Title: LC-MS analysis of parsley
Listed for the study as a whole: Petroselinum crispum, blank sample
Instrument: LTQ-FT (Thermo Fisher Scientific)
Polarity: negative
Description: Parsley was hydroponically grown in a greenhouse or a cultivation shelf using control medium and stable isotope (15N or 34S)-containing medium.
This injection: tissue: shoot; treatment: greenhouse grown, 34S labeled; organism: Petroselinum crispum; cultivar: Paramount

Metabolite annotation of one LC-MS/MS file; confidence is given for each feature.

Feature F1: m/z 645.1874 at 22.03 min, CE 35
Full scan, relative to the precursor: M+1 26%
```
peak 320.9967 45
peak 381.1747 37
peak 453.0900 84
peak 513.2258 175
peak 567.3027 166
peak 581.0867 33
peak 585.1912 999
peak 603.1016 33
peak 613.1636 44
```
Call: Level 4: C32H33F3N2O7S | [M-H]-.

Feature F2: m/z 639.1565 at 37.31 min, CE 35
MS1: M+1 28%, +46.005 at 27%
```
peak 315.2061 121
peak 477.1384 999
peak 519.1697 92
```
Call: Ion formula C28H31O17-; adduct and structure open. Confidence 0.93.

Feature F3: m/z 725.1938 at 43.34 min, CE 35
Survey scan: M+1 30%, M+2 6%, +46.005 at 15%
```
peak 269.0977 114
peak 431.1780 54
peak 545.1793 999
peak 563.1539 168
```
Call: Fragments: 563.1539 C30H27O11-, 545.1793 C31H29O9-. Formula C32H38O19 ([M-H]-), rings plus double bonds: 14. No structure assigned.

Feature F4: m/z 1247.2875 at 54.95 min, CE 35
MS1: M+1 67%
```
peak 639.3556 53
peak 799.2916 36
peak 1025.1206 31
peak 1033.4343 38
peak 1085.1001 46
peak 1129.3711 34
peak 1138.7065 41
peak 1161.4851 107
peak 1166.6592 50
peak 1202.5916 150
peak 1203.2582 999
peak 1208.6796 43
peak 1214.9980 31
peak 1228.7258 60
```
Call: Likely formula C31H28O14 ([2M-H]-, ion C62H55O28-). Another ion of the same compound would help confirm this. Confidence 0.92.

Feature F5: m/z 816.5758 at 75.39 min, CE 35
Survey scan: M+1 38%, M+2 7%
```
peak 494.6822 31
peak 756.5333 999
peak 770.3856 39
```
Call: Best ion formula, uncertain: C44H83NO10P-.
